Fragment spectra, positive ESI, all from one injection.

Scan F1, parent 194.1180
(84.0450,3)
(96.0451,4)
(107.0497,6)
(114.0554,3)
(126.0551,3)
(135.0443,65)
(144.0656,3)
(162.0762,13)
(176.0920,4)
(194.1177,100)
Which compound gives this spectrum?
The ion is C11H16NO2+. Estimated probability 0.98. Retention 33 s.
Peak assignments: m/z 194.1177 precursor; m/z 135.0443 C8H7O2+ (loss of C3H9N); m/z 126.0551 C6H8NO2+ (loss of C5H8); m/z 114.0554 C5H8NO2+ (loss of C6H8); m/z 107.0497 C7H7O+ (loss of C4H9NO); m/z 96.0451 C5H6NO+ (loss of C6H10O); m/z 84.0450 C4H6NO+

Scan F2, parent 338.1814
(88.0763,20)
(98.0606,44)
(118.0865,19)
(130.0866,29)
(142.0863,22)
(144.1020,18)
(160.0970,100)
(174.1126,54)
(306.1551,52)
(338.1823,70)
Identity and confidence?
The ion is C14H28NO8+. Estimated probability 0.99. Retention 46 s.
Peak assignments: m/z 338.1823 precursor; m/z 306.1551 C13H24NO7+ (loss of CH4O); m/z 174.1126 C8H16NO3+; m/z 160.0970 C7H14NO3+; m/z 144.1020 C7H14NO2+; m/z 142.0863 C7H12NO2+; m/z 130.0866 C6H12NO2+; m/z 118.0865 C5H12NO2+; m/z 98.0606 C5H8NO+; m/z 88.0763 C4H10NO+

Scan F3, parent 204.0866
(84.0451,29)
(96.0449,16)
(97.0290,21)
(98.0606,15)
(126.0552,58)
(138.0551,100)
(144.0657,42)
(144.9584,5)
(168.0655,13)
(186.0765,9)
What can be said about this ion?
The ion is C8H14NO5+. Class: Organooxygen compounds. May be an in-source fragment. Estimated probability 1.00. Retention 46 s.
Peak assignments: m/z 186.0765 C8H12NO4+ (loss of H2O); m/z 168.0655 C8H10NO3+ (loss of 2 H2O); m/z 144.0657 C6H10NO3+ (loss of C2H4O2); m/z 138.0551 C7H8NO2+ (loss of CH6O3); m/z 126.0552 C6H8NO2+ (loss of C2H6O3); m/z 98.0606 C5H8NO+; m/z 97.0290 C5H5O2+; m/z 96.0449 C5H6NO+; m/z 84.0451 C4H6NO+

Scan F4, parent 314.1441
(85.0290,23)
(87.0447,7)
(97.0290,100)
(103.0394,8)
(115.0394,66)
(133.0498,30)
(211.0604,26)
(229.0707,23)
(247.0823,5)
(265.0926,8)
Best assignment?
Ion C11H24NO9+, likely [M+NH4]+ of C11H20O9; structure open. Class: Organooxygen compounds. Estimated probability 0.96. Retention 47 s.
Peak assignments: m/z 265.0926 C10H17O8+ (loss of CH7NO); m/z 247.0823 C10H15O7+ (loss of CH9NO2); m/z 229.0707 C10H13O6+ (loss of CH11NO3); m/z 211.0604 C10H11O5+; m/z 133.0498 C5H9O4+; m/z 115.0394 C5H7O3+; m/z 103.0394 C4H7O3+; m/z 97.0290 C5H5O2+; m/z 87.0447 C4H7O2+; m/z 85.0290 C4H5O2+

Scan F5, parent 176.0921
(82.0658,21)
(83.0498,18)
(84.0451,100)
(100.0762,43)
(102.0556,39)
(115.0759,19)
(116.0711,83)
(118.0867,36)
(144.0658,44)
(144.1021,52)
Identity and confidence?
Ion C7H14NO4+, likely [M+H]+ of C7H13NO4; structure open. Class: Carboxylic acids and derivatives. Estimated probability 0.89. Retention 47 s.
Peak assignments: m/z 144.0658 C6H10NO3+ (loss of CH4O); m/z 118.0867 C5H12NO2+ (loss of C2H2O2); m/z 116.0711 C5H10NO2+ (loss of C2H4O2); m/z 115.0759 C6H11O2+ (loss of CH3NO2); m/z 102.0556 C4H8NO2+ (loss of C3H6O2); m/z 100.0762 C5H10NO+ (loss of C2H4O3); m/z 84.0451 C4H6NO+ (loss of C3H8O3); m/z 83.0498 C5H7O+ (loss of C2H7NO3); m/z 82.0658 C5H8N+ (loss of C2H6O4)

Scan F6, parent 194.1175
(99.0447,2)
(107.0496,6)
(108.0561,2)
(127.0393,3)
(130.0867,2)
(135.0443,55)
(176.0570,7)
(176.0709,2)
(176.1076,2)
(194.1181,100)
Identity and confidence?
The ion is C11H16NO2+. Estimated probability 1.00. Retention 47 s.
Peak assignments: m/z 194.1181 precursor; m/z 176.1076 C11H14NO+ (loss of H2O); m/z 135.0443 C8H7O2+ (loss of C3H9N); m/z 107.0496 C7H7O+ (loss of C4H9NO)

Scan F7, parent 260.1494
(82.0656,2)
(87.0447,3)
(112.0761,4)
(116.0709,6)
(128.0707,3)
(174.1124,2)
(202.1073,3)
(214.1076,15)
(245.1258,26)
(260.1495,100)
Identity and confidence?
The ion is C12H22NO5+. Estimated probability 0.99. Retention 49 s.
Peak assignments: m/z 260.1495 precursor; m/z 214.1076 C10H16NO4+ (loss of C2H6O); m/z 202.1073 C9H16NO4+ (loss of C3H6O); m/z 174.1124 C8H16NO3+ (loss of C4H6O2); m/z 128.0707 C6H10NO2+; m/z 116.0709 C5H10NO2+; m/z 112.0761 C6H10NO+; m/z 87.0447 C4H7O2+; m/z 82.0656 C5H8N+

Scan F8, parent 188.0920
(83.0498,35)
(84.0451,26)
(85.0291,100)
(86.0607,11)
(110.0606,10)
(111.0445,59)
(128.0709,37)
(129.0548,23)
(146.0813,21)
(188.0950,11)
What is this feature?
The ion is C8H14NO4+. Class: Organooxygen compounds. May be an in-source fragment. Estimated probability 1.00. Retention 52 s.
Peak assignments: m/z 146.0813 C6H12NO3+ (loss of C2H2O); m/z 129.0548 C6H9O3+ (loss of C2H5NO); m/z 128.0709 C6H10NO2+ (loss of C2H4O2); m/z 111.0445 C6H7O2+ (loss of C2H7NO2); m/z 110.0606 C6H8NO+ (loss of C2H6O3); m/z 86.0607 C4H8NO+; m/z 85.0291 C4H5O2+; m/z 84.0451 C4H6NO+; m/z 83.0498 C5H7O+

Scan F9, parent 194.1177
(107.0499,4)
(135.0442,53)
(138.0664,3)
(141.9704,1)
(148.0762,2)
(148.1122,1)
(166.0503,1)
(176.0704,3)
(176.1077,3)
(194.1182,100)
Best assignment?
The ion is C11H16NO2+. Estimated probability 1.00. Retention 58 s.
Peak assignments: m/z 194.1182 precursor; m/z 176.1077 C11H14NO+ (loss of H2O); m/z 135.0442 C8H7O2+ (loss of C3H9N); m/z 107.0499 C7H7O+ (loss of C4H9NO)

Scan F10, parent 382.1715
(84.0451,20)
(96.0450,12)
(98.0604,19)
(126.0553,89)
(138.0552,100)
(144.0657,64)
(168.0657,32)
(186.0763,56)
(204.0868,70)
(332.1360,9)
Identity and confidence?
Ion C15H28NO10+, likely [M+H]+ of C15H27NO10; structure open. Class: Organooxygen compounds. Estimated probability 0.99. Retention 61 s.
Peak assignments: m/z 332.1360 C14H22NO8+ (loss of CH6O2); m/z 204.0868 C8H14NO5+; m/z 186.0763 C8H12NO4+; m/z 168.0657 C8H10NO3+; m/z 144.0657 C6H10NO3+; m/z 138.0552 C7H8NO2+; m/z 126.0553 C6H8NO2+; m/z 98.0604 C5H8NO+; m/z 96.0450 C5H6NO+; m/z 84.0451 C4H6NO+

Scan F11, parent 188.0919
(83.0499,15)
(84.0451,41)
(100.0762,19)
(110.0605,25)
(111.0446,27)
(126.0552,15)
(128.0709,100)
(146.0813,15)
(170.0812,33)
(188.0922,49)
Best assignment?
The ion is C8H14NO4+. Class: Organooxygen compounds. Estimated probability 1.00. Retention 63 s.
Peak assignments: m/z 188.0922 precursor; m/z 170.0812 C8H12NO3+ (loss of H2O); m/z 146.0813 C6H12NO3+ (loss of C2H2O); m/z 128.0709 C6H10NO2+ (loss of C2H4O2); m/z 126.0552 C6H8NO2+ (loss of C2H6O2); m/z 111.0446 C6H7O2+ (loss of C2H7NO2); m/z 110.0605 C6H8NO+ (loss of C2H6O3); m/z 100.0762 C5H10NO+ (loss of C3H4O3); m/z 84.0451 C4H6NO+; m/z 83.0499 C5H7O+

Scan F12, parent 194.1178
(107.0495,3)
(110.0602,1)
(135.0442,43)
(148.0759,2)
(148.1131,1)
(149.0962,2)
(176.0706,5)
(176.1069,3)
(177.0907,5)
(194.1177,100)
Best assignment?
The ion is C11H16NO2+. Estimated probability 1.00. Retention 64 s.
Peak assignments: m/z 194.1177 precursor; m/z 177.0907 C11H13O2+ (loss of NH3); m/z 176.1069 C11H14NO+ (loss of H2O); m/z 149.0962 C10H13O+ (loss of CH3NO); m/z 135.0442 C8H7O2+ (loss of C3H9N); m/z 107.0495 C7H7O+ (loss of C4H9NO)

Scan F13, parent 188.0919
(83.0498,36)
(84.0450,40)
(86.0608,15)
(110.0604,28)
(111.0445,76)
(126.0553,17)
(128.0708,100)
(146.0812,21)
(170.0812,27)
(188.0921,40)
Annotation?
The ion is C8H14NO4+. Class: Organooxygen compounds. Estimated probability 1.00. Retention 71 s.
Peak assignments: m/z 188.0921 precursor; m/z 170.0812 C8H12NO3+ (loss of H2O); m/z 146.0812 C6H12NO3+ (loss of C2H2O); m/z 128.0708 C6H10NO2+ (loss of C2H4O2); m/z 126.0553 C6H8NO2+ (loss of C2H6O2); m/z 111.0445 C6H7O2+ (loss of C2H7NO2); m/z 110.0604 C6H8NO+ (loss of C2H6O3); m/z 86.0608 C4H8NO+; m/z 84.0450 C4H6NO+; m/z 83.0498 C5H7O+

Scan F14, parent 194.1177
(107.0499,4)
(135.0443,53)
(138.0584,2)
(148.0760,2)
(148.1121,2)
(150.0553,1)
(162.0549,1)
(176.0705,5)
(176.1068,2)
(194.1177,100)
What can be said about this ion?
The ion is C11H16NO2+. Estimated probability 1.00. Retention 76 s.
Peak assignments: m/z 194.1177 precursor; m/z 135.0443 C8H7O2+ (loss of C3H9N); m/z 107.0499 C7H7O+ (loss of C4H9NO)

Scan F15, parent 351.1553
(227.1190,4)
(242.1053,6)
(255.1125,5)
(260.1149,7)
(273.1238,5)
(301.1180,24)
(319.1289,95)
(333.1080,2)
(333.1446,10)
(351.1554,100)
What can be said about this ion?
Ion C17H23N2O6+, likely [M+H]+ of C17H22N2O6; structure open. Estimated probability 0.87. Retention 144 s.
Peak assignments: m/z 351.1554 precursor; m/z 333.1446 C17H21N2O5+ (loss of H2O); m/z 319.1289 C16H19N2O5+ (loss of CH4O); m/z 301.1180 C16H17N2O4+ (loss of CH6O2); m/z 273.1238 C15H17N2O3+ (loss of C2H6O3); m/z 260.1149 C11H18NO6+ (loss of C6H5N); m/z 255.1125 C15H15N2O2+ (loss of C2H8O4)

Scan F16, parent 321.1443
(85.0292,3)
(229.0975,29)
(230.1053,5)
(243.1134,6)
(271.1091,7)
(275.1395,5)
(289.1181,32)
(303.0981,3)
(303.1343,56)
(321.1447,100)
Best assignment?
The ion is C16H21N2O5+. Estimated probability 0.98. Retention 146 s.
Peak assignments: m/z 321.1447 precursor; m/z 303.1343 C16H19N2O4+ (loss of H2O); m/z 289.1181 C15H17N2O4+ (loss of CH4O); m/z 275.1395 C15H19N2O3+ (loss of CH2O2); m/z 271.1091 C15H15N2O3+ (loss of CH6O2); m/z 243.1134 C14H15N2O2+ (loss of C2H6O3); m/z 229.0975 C13H13N2O2+ (loss of C3H8O3); m/z 85.0292 C4H5O2+

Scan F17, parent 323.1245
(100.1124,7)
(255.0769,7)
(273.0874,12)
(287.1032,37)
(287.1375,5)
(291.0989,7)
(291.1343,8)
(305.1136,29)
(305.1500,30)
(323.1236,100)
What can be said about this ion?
The ion is C15H19N2O6+. Estimated probability 0.95. Retention 148 s.
Peak assignments: m/z 323.1236 precursor; m/z 305.1136 C15H17N2O5+ (loss of H2O); m/z 291.0989 C14H15N2O5+ (loss of CH4O); m/z 287.1032 C15H15N2O4+ (loss of 2 H2O); m/z 273.0874 C14H13N2O4+ (loss of CH6O2); m/z 255.0769 C14H11N2O3+ (loss of CH8O3); m/z 100.1124 C6H14N+

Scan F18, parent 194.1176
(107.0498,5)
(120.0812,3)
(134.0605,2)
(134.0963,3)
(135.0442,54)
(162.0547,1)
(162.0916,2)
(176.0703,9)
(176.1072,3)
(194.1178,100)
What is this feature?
The ion is C11H16NO2+. Estimated probability 1.00. Retention 149 s.
Peak assignments: m/z 194.1178 precursor; m/z 176.1072 C11H14NO+ (loss of H2O); m/z 162.0916 C10H12NO+ (loss of CH4O); m/z 135.0442 C8H7O2+ (loss of C3H9N); m/z 134.0963 C9H12N+ (loss of C2H4O2); m/z 120.0812 C8H10N+ (loss of C3H6O2); m/z 107.0498 C7H7O+ (loss of C4H9NO)

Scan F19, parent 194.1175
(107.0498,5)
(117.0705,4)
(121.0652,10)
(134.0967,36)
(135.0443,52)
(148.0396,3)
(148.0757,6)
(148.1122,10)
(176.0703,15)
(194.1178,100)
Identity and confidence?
Ion C11H16NO2+, likely [M+H]+ of C11H15NO2; structure open. Estimated probability 0.95. Retention 159 s.
Peak assignments: m/z 194.1178 precursor; m/z 148.1122 C10H14N+ (loss of CH2O2); m/z 148.0757 C9H10NO+ (loss of C2H6O); m/z 135.0443 C8H7O2+ (loss of C3H9N); m/z 134.0967 C9H12N+ (loss of C2H4O2); m/z 121.0652 C8H9O+ (loss of C3H7NO); m/z 117.0705 C9H9+ (loss of C2H7NO2); m/z 107.0498 C7H7O+ (loss of C4H9NO)

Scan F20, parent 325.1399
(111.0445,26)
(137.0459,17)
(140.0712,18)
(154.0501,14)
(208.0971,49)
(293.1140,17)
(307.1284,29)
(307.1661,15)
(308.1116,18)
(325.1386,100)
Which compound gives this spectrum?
The ion is C15H21N2O6+. Estimated probability 0.99. Retention 160 s.
Peak assignments: m/z 325.1386 precursor; m/z 307.1284 C15H19N2O5+ (loss of H2O); m/z 293.1140 C14H17N2O5+ (loss of CH4O); m/z 208.0971 C11H14NO3+; m/z 154.0501 C7H8NO3+; m/z 140.0712 C7H10NO2+; m/z 137.0459 C4H9O5+; m/z 111.0445 C6H7O2+

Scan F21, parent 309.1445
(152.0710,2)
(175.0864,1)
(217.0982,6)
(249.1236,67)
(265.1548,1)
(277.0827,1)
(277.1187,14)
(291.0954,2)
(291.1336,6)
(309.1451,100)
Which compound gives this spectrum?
Ion C15H21N2O5+, likely [M+H]+ of C15H20N2O5; structure open. Estimated probability 0.73. Retention 162 s.
Peak assignments: m/z 309.1451 precursor; m/z 291.1336 C15H19N2O4+ (loss of H2O); m/z 277.1187 C14H17N2O4+ (loss of CH4O); m/z 249.1236 C13H17N2O3+ (loss of C2H4O2); m/z 217.0982 C12H13N2O2+ (loss of C3H8O3)

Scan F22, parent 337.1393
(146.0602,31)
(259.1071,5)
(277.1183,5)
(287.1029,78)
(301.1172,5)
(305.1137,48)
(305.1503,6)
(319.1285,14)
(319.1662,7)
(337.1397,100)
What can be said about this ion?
Ion C16H21N2O6+, likely [M+H]+ of C16H20N2O6; structure open. Estimated probability 0.79. Retention 163 s.
Peak assignments: m/z 337.1397 precursor; m/z 319.1285 C16H19N2O5+ (loss of H2O); m/z 305.1137 C15H17N2O5+ (loss of CH4O); m/z 287.1029 C15H15N2O4+ (loss of CH6O2); m/z 277.1183 C14H17N2O4+ (loss of C2H4O2); m/z 259.1071 C14H15N2O3+ (loss of C2H6O3); m/z 146.0602 C9H8NO+

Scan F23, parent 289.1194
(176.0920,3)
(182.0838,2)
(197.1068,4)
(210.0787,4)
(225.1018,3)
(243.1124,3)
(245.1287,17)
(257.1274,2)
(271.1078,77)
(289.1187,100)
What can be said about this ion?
Ion C15H17N2O4+, likely [M+H]+ of C15H16N2O4; structure open. Estimated probability 0.96. Retention 164 s.
Peak assignments: m/z 289.1187 precursor; m/z 271.1078 C15H15N2O3+ (loss of H2O); m/z 245.1287 C14H17N2O2+ (loss of CO2); m/z 243.1124 C14H15N2O2+ (loss of CH2O2); m/z 197.1068 C13H13N2+ (loss of C2H4O4)

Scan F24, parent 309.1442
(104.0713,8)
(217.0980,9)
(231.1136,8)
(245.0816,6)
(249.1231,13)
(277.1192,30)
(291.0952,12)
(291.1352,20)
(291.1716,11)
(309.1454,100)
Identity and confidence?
Ion formula probably C15H21N2O5+. Estimated probability 0.75. Retention 168 s.
Peak assignments: m/z 309.1454 precursor; m/z 291.1352 C15H19N2O4+ (loss of H2O); m/z 277.1192 C14H17N2O4+ (loss of CH4O); m/z 249.1231 C13H17N2O3+ (loss of C2H4O2); m/z 245.0816 C14H13O4+ (loss of CH8N2O); m/z 231.1136 C13H15N2O2+ (loss of C2H6O3); m/z 217.0980 C12H13N2O2+ (loss of C3H8O3); m/z 104.0713 C4H10NO2+

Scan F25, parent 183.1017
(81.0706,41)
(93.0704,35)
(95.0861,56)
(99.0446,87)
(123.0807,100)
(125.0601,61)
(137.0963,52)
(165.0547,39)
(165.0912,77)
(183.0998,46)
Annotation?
The ion is C10H15O3+. May be an in-source fragment. Estimated probability 1.00. Retention 168 s.
Peak assignments: m/z 165.0912 C10H13O2+ (loss of H2O); m/z 137.0963 C9H13O+ (loss of CH2O2); m/z 125.0601 C7H9O2+ (loss of C3H6O); m/z 123.0807 C8H11O+ (loss of C2H4O2); m/z 99.0446 C5H7O2+ (loss of C5H8O); m/z 95.0861 C7H11+ (loss of C3H4O3); m/z 93.0704 C7H9+ (loss of C3H6O3); m/z 81.0706 C6H9+

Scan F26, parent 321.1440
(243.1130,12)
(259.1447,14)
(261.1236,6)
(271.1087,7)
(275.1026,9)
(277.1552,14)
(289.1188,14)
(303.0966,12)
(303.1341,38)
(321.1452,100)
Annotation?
Ion formula probably C16H21N2O5+. Estimated probability 0.88. Retention 169 s.
Peak assignments: m/z 321.1452 precursor; m/z 303.1341 C16H19N2O4+ (loss of H2O); m/z 289.1188 C15H17N2O4+ (loss of CH4O); m/z 277.1552 C15H21N2O3+ (loss of CO2); m/z 275.1026 C14H15N2O4+ (loss of C2H6O); m/z 271.1087 C15H15N2O3+ (loss of CH6O2); m/z 261.1236 C14H17N2O3+ (loss of C2H4O2); m/z 259.1447 C15H19N2O2+ (loss of CH2O3); m/z 243.1130 C14H15N2O2+ (loss of C2H6O3)

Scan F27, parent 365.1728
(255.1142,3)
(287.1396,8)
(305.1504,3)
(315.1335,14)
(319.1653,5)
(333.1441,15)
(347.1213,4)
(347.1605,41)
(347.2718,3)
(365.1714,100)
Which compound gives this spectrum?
The ion is C18H25N2O6+. Estimated probability 0.98. Retention 171 s.
Peak assignments: m/z 365.1714 precursor; m/z 347.1605 C18H23N2O5+ (loss of H2O); m/z 333.1441 C17H21N2O5+ (loss of CH4O); m/z 319.1653 C17H23N2O4+ (loss of CH2O2); m/z 315.1335 C17H19N2O4+ (loss of CH6O2); m/z 305.1504 C16H21N2O4+ (loss of C2H4O2); m/z 287.1396 C16H19N2O3+ (loss of C2H6O3); m/z 255.1142 C15H15N2O2+

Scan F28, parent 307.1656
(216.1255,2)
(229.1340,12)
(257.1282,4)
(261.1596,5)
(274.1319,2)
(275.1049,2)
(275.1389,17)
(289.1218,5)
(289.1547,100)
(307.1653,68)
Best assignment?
The ion is C16H23N2O4+. Estimated probability 1.00. Retention 177 s.
Peak assignments: m/z 307.1653 precursor; m/z 289.1547 C16H21N2O3+ (loss of H2O); m/z 275.1389 C15H19N2O3+ (loss of CH4O); m/z 261.1596 C15H21N2O2+ (loss of CH2O2); m/z 229.1340 C14H17N2O+ (loss of C2H6O3)

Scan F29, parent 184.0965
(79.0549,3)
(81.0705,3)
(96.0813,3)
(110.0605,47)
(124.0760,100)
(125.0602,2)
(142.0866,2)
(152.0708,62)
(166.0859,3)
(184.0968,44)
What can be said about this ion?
The ion is C9H14NO3+. Estimated probability 1.00. Retention 179 s.
Peak assignments: m/z 184.0968 precursor; m/z 152.0708 C8H10NO2+ (loss of CH4O); m/z 124.0760 C7H10NO+ (loss of C2H4O2); m/z 110.0605 C6H8NO+ (loss of C3H6O2)

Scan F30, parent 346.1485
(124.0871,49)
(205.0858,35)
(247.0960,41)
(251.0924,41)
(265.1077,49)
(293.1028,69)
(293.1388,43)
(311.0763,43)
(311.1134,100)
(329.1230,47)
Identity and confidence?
Ion C15H24NO8+, likely [M+NH4]+ of C15H20O8; structure open. Estimated probability 0.95. Retention 180 s.
Peak assignments: m/z 329.1230 C15H21O8+ (loss of NH3); m/z 311.1134 C15H19O7+ (loss of H2O + NH3); m/z 293.1028 C15H17O6+ (loss of 2 H2O + NH3); m/z 265.1077 C14H17O5+ (loss of CH7NO3); m/z 251.0924 C13H15O5+ (loss of C2H9NO3); m/z 247.0960 C14H15O4+ (loss of CH9NO4); m/z 205.0858 C12H13O3+

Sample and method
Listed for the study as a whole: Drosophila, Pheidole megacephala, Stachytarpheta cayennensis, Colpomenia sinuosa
MS platform: Q Exactive
Preparation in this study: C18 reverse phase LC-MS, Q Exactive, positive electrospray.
This injection: extract: methanol (100%); method: C18 reverse phase, positive mode, Q Exactive; latitude and longitude as deposited: 21.64 N, 158.06 W; material: seawater dissolved organic matter
Title: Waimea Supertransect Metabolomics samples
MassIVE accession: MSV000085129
